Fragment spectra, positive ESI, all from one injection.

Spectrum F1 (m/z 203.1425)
107.0490 | 5 = C7H7O+ (C7H12 lost)
119.0487 | 1
119.0852 | 1
121.0646 | 1
123.0804 | 1
128.9535 | 1
133.0646 | 2 = C9H9O+ (C5H10 lost)
133.1010 | 1
135.0802 | 29 = C9H11O+ (C5H8 lost)
147.0801 | 2 = C10H11O+ (C4H8 lost)
147.1164 | 1 = C11H15+ (C3H4O lost)
149.0957 | 1 = C10H13O+ (C4H6 lost)
161.0958 | 4 = C11H13O+ (C3H6 lost)
161.1321 | 1 = C12H17+ (C2H2O lost)
175.0752 | 3
175.1114 | 6 = C12H15O+ (C2H4 lost)
185.1322 | 1
203.1426 | 100 = C14H19O+ precursor
Assignment: Ion formula C14H19O+; adduct and structure open. (p = 0.99). Observed at 628 s.

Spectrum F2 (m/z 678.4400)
103.0388 | 100 = C4H7O3+
121.0645 | 8 = C8H9O+
131.0700 | 1
133.0857 | 5 = C6H13O3+
147.0649 | 11 = C6H11O4+
147.0801 | 6 = C10H11O+
149.0957 | 2
163.1113 | 1
165.0907 | 11 = C10H13O2+
167.1065 | 1
177.1118 | 1
191.0921 | 3
193.1221 | 1
209.1167 | 4
211.1324 | 1
233.1895 | 20 = C16H25O+
235.1172 | 5 = C10H19O6+
259.2051 | 3
275.2362 | 1
277.2158 | 30 = C18H29O2+
321.2417 | 2
678.4409 | 3 = C34H64NO12+ precursor
Assignment: Likely formula C34H60O12 ([M+NH4]+, ion C34H64NO12+). (p = 0.99). Observed at 943 s.
Ranked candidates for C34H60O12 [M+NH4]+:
  CC(C)(C)CC(C)(C)c1ccc(OCCOCCOCCOCCOCCOCCOCCOCCOCCOCC(=O)O)cc1 (in silico) (0.14)
  CCCCCCCCc1ccc(OCCOCCOCCOCCOCCOCCOCCOCCOCCOCC(=O)O)cc1 (0.14)
  not listed (0.72)

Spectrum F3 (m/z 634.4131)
103.0388 | 100 = C4H7O3+
104.0421 | 2
119.0489 | 1
121.0645 | 16 = C8H9O+
133.0856 | 4 = C6H13O3+
135.0801 | 1
147.0649 | 7 = C6H11O4+
147.0801 | 10 = C10H11O+
149.0957 | 3
163.1114 | 1
165.0907 | 12 = C10H13O2+
177.1271 | 1
191.1057 | 1
209.1167 | 2
233.1895 | 28 = C16H25O+
234.1928 | 2
235.1171 | 1
259.2052 | 1
277.2158 | 23 = C18H29O2+
278.2189 | 2
Assignment: Likely formula C32H56O11 ([M+NH4]+, ion C32H60NO11+). (p = 0.92). Observed at 961 s.
Ranked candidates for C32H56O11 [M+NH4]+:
  CC(C)(C)CC(C)(C)c1ccc(OCCOCCOCCOCCOCCOCCOCCOCCOCC(=O)O)cc1 (in silico) (0.16)
  CCCCCCCCc1ccc(OCCOCCOCCOCCOCCOCCOCCOCCOCC(=O)O)cc1 (0.07)
  CCCCCCCCc1ccccc1OCCOCCOCCOCCOCCOCCOCCOCCOCC(=O)O (0.04)
  not listed (0.73)

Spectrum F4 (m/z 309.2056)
95.0853 | 3
107.0854 | 2
109.1010 | 4 = C8H13+
115.0387 | 32 = C5H7O3+
119.0488 | 5 = C8H7O+
121.1009 | 4
123.0801 | 2
123.1164 | 4 = C9H15+
133.1009 | 4
137.0958 | 2
145.1006 | 4 = C11H13+
149.0593 | 4 = C9H9O2+
151.1476 | 2
161.0956 | 3
163.1476 | 4 = C12H19+
165.0541 | 8 = C9H9O3+
175.1113 | 5 = C12H15O+
179.1063 | 4
189.1275 | 2
193.1218 | 11 = C12H17O2+
197.0804 | 5 = C10H13O4+
203.1060 | 5
207.1122 | 6
208.1156 | 4
221.1166 | 100 = C13H17O3+ (C5H12O lost)
224.1386 | 4
225.1417 | 2
237.1951 | 3
249.1836 | 3
251.2113 | 21
253.1427 | 99 = C14H21O4+ (C4H8 lost)
277.1787 | 7 = C17H25O3+ (CH4O lost)
277.2291 | 2
291.1950 | 2
291.2312 | 4
309.2035 | 37 = C18H29O4+ precursor
Assignment: Likely formula C18H28O4 ([M+H]+, ion C18H29O4+). (p = 0.93). Observed at 706 s.

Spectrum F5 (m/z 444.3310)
93.0696 | 2
121.0645 | 36 = C8H9O+
133.0855 | 54
147.0801 | 6 = C10H11O+
165.0905 | 47 = C10H13O2+
177.1115 | 11
191.1060 | 2
209.1166 | 22 = C12H17O3+
227.1273 | 7 = C12H19O4+
233.1893 | 16 = C16H25O+
253.1428 | 1
271.1530 | 7 = C14H23O5+
277.2156 | 29
315.1792 | 100 = C16H27O6+
321.2419 | 3
427.3041 | 10 = C24H43O6+ (NH3 lost)
Assignment: Ion formula C24H46NO6+; adduct and structure open. Class: Benzene and substituted derivatives. (p = 1.00). Observed at 903 s.

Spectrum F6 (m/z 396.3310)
92.8926 | 1
96.0339 | 1
97.1010 | 3
99.1168 | 3
107.8628 | 1
109.1012 | 3
117.0905 | 4
123.1164 | 2
129.1038 | 1
133.0855 | 100 = C6H13O3+
135.1010 | 1
141.1630 | 4
149.0589 | 5
150.0629 | 2
150.9248 | 1
151.0962 | 7 = C6H15O4+
177.1115 | 15 = C8H17O4+
190.0932 | 2
195.1215 | 4
224.2357 | 3
229.2155 | 4
236.2246 | 1
239.1482 | 13 = C10H23O6+
265.1998 | 1
299.2570 | 1
321.6747 | 1
337.2053 | 2
337.2321 | 1
377.3483 | 3
379.3039 | 2
Assignment: Likely formula C20H42O6 ([M+NH4]+, ion C20H46NO6+). Class: Organooxygen compounds. (p = 0.96). Observed at 901 s.
Ranked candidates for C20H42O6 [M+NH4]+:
  2-[2-[2-[2-(2-decoxyethoxy)ethoxy]ethoxy]ethoxy]ethanol, CCCCCCCCCCOCCOCCOCCOCCOCCO (0.46)
  CCCCCC(C)CCCOCCOCCOCCOCCOCCO (0.05)
  CCCCCCC(C)CCOCCOCCOCCOCCOCCO (0.05)
  CC(C)CCCCCCCOCCOCCOCCOCCOCCO (0.04)
  CCCCCCCC(C)COCCOCCOCCOCCOCCO (0.03)
  not listed (0.37)

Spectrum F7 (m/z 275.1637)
97.0285 | 5 = C5H5O2+
105.0698 | 4 = C8H9+
107.0854 | 23 = C8H11+
109.1010 | 13 = C8H13+
111.0439 | 4
123.0801 | 3
125.0958 | 13 = C8H13O+
135.0802 | 9 = C9H11O+
149.0594 | 18 = C9H9O2+
149.0959 | 2
153.0907 | 48 = C9H13O2+
159.0801 | 4 = C11H11O+
161.0958 | 3
173.0958 | 7 = C12H13O+
175.1112 | 3
177.0905 | 5 = C11H13O2+ (C6H10O lost)
187.1114 | 9 = C13H15O+ (C4H8O2 lost)
189.0905 | 5 = C12H13O2+ (C5H10O lost)
189.1269 | 3
191.0704 | 3
191.1059 | 4
193.0858 | 3
201.0905 | 5 = C13H13O2+ (C4H10O lost)
201.1272 | 8 = C14H17O+ (C3H6O2 lost)
205.0855 | 7 = C12H13O3+ (C5H10 lost)
205.1215 | 4 = C13H17O2+ (C4H6O lost)
215.1058 | 5 = C14H15O2+ (C3H8O lost)
215.1427 | 20 = C15H19O+ (C2H4O2 lost)
219.1010 | 10 = C13H15O3+ (C4H8 lost)
229.1582 | 100 = C16H21O+ (CH2O2 lost)
233.1168 | 7 = C14H17O3+ (C3H6 lost)
233.1533 | 2
247.1688 | 5 = C16H23O2+ (CO lost)
257.1530 | 76 = C17H21O2+ (H2O lost)
257.1924 | 3
275.1617 | 70 = C17H23O3+ precursor
Assignment: Likely formula C17H22O3 ([M+H]+, ion C17H23O3+). (p = 0.82). Observed at 713 s.

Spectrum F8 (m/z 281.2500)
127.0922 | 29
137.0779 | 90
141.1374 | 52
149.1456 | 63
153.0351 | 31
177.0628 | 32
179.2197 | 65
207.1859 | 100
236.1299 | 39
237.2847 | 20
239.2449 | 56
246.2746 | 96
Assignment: Unassigned. Observed at 1026 s.

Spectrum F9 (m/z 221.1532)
95.0491 | 1 = C6H7O+
99.0804 | 2 = C6H11O+
107.0490 | 4 = C7H7O+
118.9835 | 3
119.0489 | 4 = C8H7O+
121.0646 | 1 = C8H9O+
123.0439 | 3 = C7H7O2+ (C7H14 lost)
123.0802 | 1 = C8H11O+ (C6H10O lost)
133.0646 | 9 = C9H9O+ (C5H12O lost)
135.0802 | 6 = C9H11O+ (C5H10O lost)
137.0594 | 4 = C8H9O2+ (C6H12 lost)
147.0802 | 19 = C10H11O+ (C4H10O lost)
149.0595 | 2 = C9H9O2+ (C5H12 lost)
149.0958 | 1 = C10H13O+ (C4H8O lost)
151.0751 | 14 = C9H11O2+ (C5H10 lost)
161.0303 | 1
161.0958 | 4 = C11H13O+ (C3H8O lost)
163.1116 | 1
165.0540 | 1
165.0907 | 15 = C10H13O2+ (C4H8 lost)
175.1114 | 11 = C12H15O+ (C2H6O lost)
179.1064 | 3 = C11H15O2+ (C3H6 lost)
193.1219 | 6 = C12H17O2+ (C2H4 lost)
203.1426 | 11 = C14H19O+ (H2O lost)
221.1530 | 100 = C14H21O2+ precursor
Assignment: Ion formula C14H21O2+; adduct and structure open. Class: Organooxygen compounds. (p = 1.00). Observed at 836 s.

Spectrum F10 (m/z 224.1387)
102.0912 | 1 = C5H12NO+
123.0550 | 13 = C6H7N2O+
124.0390 | 4 = C6H6NO2+
140.0815 | 1 = C6H10N3O+ (C5H8O lost)
141.0655 | 10 = C6H9N2O2+ (C5H9N lost)
150.0657 | 1 = C7H8N3O+ (C4H10O lost)
165.0541 | 1
206.1284 | 1 = C11H16N3O+ (H2O lost)
207.1122 | 12 = C11H15N2O2+ (NH3 lost)
224.1388 | 100 = C11H18N3O2+ precursor
Assignment: Likely formula C11H17N3O2 ([M+H]+, ion C11H18N3O2+). (p = 0.92). Observed at 642 s.

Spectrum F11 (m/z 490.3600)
104.1068 | 37 = C5H14NO+
121.0645 | 16 = C8H9O+
122.0671 | 10
133.0855 | 75
134.0888 | 25
135.0900 | 7
143.1572 | 4
165.0906 | 32 = C10H13O2+
166.0939 | 20 = C6H13N3NaO+
167.0956 | 10
177.1111 | 20
178.1158 | 8
179.1170 | 8 = C10H15N2O+
184.0727 | 11
209.1165 | 13 = C12H17O3+
210.1195 | 11 = C8H17N3NaO2+
227.1963 | 6
233.1881 | 10
234.1908 | 6
235.1951 | 6
277.2151 | 26 = C18H29O2+
278.2188 | 25 = C14H29N3NaO+
279.2221 | 39
315.7321 | 5
321.2464 | 5
323.2477 | 13
324.8410 | 4
359.2052 | 17
360.2079 | 56
361.2106 | 100 = C18H30N2NaO4+
386.0980 | 5
431.2150 | 54
473.3357 | 72 = C26H46N2NaO4+ (NH3 lost)
Assignment: Formula only (level 4): C26H49N3O4, [M+Na]+. Observed at 912 s.

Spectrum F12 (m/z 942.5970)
103.0388 | 100 = C4H7O3+
117.0907 | 2
121.0645 | 7 = C8H9O+
131.0700 | 1
133.0856 | 6 = C6H13O3+
147.0648 | 8 = C6H11O4+
147.0801 | 7 = C10H11O+
149.0957 | 2
163.1111 | 1
165.0906 | 6 = C10H13O2+
177.1115 | 1
191.0928 | 2
191.1046 | 2
193.1220 | 1
209.1166 | 1
233.1894 | 20 = C16H25O+
235.1171 | 2
247.2042 | 1
259.2051 | 2
275.2368 | 1
277.2157 | 20 = C18H29O2+
Assignment: Likely formula C46H84O18 ([M+NH4]+, ion C46H88NO18+). (p = 0.93). Observed at 861 s.
Ranked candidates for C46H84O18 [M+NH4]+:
  CCCCCCCCc1ccc(OCCOCCOCCOCCOCCOCCOCCOCCOCCOCCOCCOCCOCCOCCOCCOCC(=O)O)cc1 (0.31)
  CC(C)(C)CC(C)(C)c1ccc(OCCOCCOCCOCCOCCOCCOCCOCCOCCOCCOCCOCCOCCOCCOCCOCC(=O)O)cc1 (in silico) (0.12)
  not listed (0.57)

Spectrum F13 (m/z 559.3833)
93.0698 | 2
117.0904 | 1
119.0489 | 3
119.0850 | 1
121.0644 | 56 = C8H9O+
123.0803 | 1
131.0697 | 4
133.0855 | 100 = C6H13O3+
135.0801 | 3
147.0799 | 26 = C10H11O+
149.0957 | 9
163.0747 | 2
163.1112 | 6
165.0905 | 46 = C10H13O2+
167.1065 | 3
173.0957 | 1
175.0957 | 1
177.1115 | 17 = C8H17O4+
191.1058 | 4
193.1214 | 3
209.1165 | 11 = C12H17O3+
211.1319 | 1 = C12H19O3+
231.1732 | 2
233.1892 | 75 = C16H25O+
235.1311 | 1 = C14H19O3+
247.2043 | 1 = C17H27O+
259.2050 | 5
275.2366 | 3
277.2155 | 87 = C18H29O2+
321.2401 | 3
447.2545 | 1
Assignment: Level 3: related to the [M+H]+ ion of Nonoxynol-9, CCCCCCCCCc1ccc(OCCOCCOCCOCCOCCOCCOCCOCCOCCO)cc1, with -C3H6O (-58.0419 Da). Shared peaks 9, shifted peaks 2. Formula C30H54O9, [M+H]+. The formula is firmer than the structure. Observed at 861 s.

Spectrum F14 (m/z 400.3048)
121.0644 | 29 = C8H9O+
133.0854 | 19
147.0794 | 3
157.1984 | 1
165.0903 | 33 = C10H13O2+
177.1118 | 4
183.1008 | 4
183.9242 | 1
209.1161 | 10 = C12H17O3+
227.1263 | 3
231.0770 | 3
233.1892 | 3
250.1678 | 1
250.8512 | 1
271.1530 | 100 = C14H23O5+
277.2159 | 7
278.3026 | 2
287.1382 | 2
320.8641 | 1
368.2596 | 1
383.2760 | 4
Assignment: Ion formula C22H42NO5+; adduct and structure open. (p = 1.00). Observed at 933 s.

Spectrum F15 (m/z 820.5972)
97.1009 | 5 = C7H13+
99.1166 | 3
111.1165 | 4
113.0594 | 1
113.1323 | 2
115.0753 | 1
117.0907 | 17 = C6H13O2+
131.0699 | 6 = C6H11O3+
133.0855 | 100 = C6H13O3+
135.1007 | 2
161.1169 | 2
169.1945 | 2
175.0953 | 3
177.1115 | 25 = C8H17O4+
221.1375 | 2
257.2459 | 3
Assignment: Likely formula C40H82O15 ([M+NH4]+, ion C40H86NO15+). Class: Organooxygen compounds. (p = 0.97). Observed at 1052 s.
Ranked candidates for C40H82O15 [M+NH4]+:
  CCCCCCCCCCCCOCCOCCOCCOCCOCCOCCOCCOCCOCCOCCOCCOCCOCCOCCO (0.45)
  not listed (0.55)

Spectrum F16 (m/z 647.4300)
117.0906 | 2
119.0479 | 1
121.0645 | 23 = C8H9O+
123.0808 | 1
131.0700 | 8 = C6H11O3+
133.0856 | 100 = C6H13O3+
133.1255 | 1
135.0801 | 2
147.0799 | 16 = C10H11O+
149.0957 | 7 = C10H13O+
163.0749 | 1
163.1114 | 3
165.0906 | 27 = C10H13O2+
167.1059 | 3
173.0954 | 2
175.0959 | 5 = C8H15O4+
175.1110 | 1
177.1116 | 21 = C8H17O4+
191.1059 | 6 = C12H15O2+
193.1208 | 3
200.2007 | 1
207.1370 | 1
209.1164 | 9 = C12H17O3+
211.1326 | 2
221.1378 | 3
231.1739 | 1
233.1893 | 50 = C16H25O+
235.1319 | 3
247.2040 | 1
255.1584 | 1
259.2047 | 9 = C18H27O+
275.1992 | 1
275.2359 | 4
277.2156 | 86 = C18H29O2+
303.2302 | 2
321.2410 | 6 = C20H33O3+
Assignment: Ion formula C34H63O11+; adduct and structure open. (p = 0.96). Observed at 839 s.

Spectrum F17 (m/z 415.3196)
95.0854 | 9 = C7H11+
97.0646 | 98 = C6H9O+
107.0853 | 8 = C8H11+
109.0646 | 18 = C7H9O+
109.1009 | 16 = C8H13+
119.0852 | 13 = C9H11+
121.0646 | 12 = C8H9O+
121.1008 | 16 = C9H13+
123.1165 | 11 = C9H15+
125.0594 | 13 = C7H9O2+
127.1114 | 32 = C8H15O+
133.1008 | 16 = C10H13+
135.1164 | 19 = C10H15+
145.1007 | 10 = C11H13+
147.1163 | 15 = C11H15+
149.0957 | 15 = C10H13O+
149.1320 | 9 = C11H17+
159.1165 | 17 = C12H15+
161.1320 | 12 = C12H17+
163.1112 | 14 = C11H15O+
175.1113 | 14 = C12H15O+
177.1270 | 100 = C12H17O+
187.1478 | 9 = C14H19+
189.1629 | 9 = C14H21+
201.1627 | 12 = C15H21+
203.1785 | 23 = C15H23+
215.1423 | 11 = C15H19O+
215.1790 | 12 = C16H23+
229.1579 | 12 = C16H21O+
293.2256 | 8
299.2357 | 9 = C21H31O+
311.2362 | 19 = C22H31O+
379.2985 | 41 = C27H39O+ (2 H2O lost)
383.2130 | 25
397.3092 | 79 = C27H41O2+ (H2O lost)
415.3190 | 37 = C27H43O3+ precursor
Assignment: Likely formula C27H42O3 ([M+H]+, ion C27H43O3+). Class: Steroids and steroid derivatives. (p = 0.94). Observed at 1004 s.

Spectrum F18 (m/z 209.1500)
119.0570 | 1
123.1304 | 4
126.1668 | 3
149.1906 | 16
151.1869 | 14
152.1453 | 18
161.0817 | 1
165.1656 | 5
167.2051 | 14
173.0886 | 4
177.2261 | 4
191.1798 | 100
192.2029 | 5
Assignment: No annotation. Observed at 617 s.

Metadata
Sample origin: Homo sapiens
MS platform: LTQ Orbitrap Velos
Sample: material: primary human airway epithelial cells; treatment: icMERS-CoV infection; time: 36 h; method: lipidomics LC-MS/MS positive mode, HSS T3 column, LTQ Orbitrap Velos
Title: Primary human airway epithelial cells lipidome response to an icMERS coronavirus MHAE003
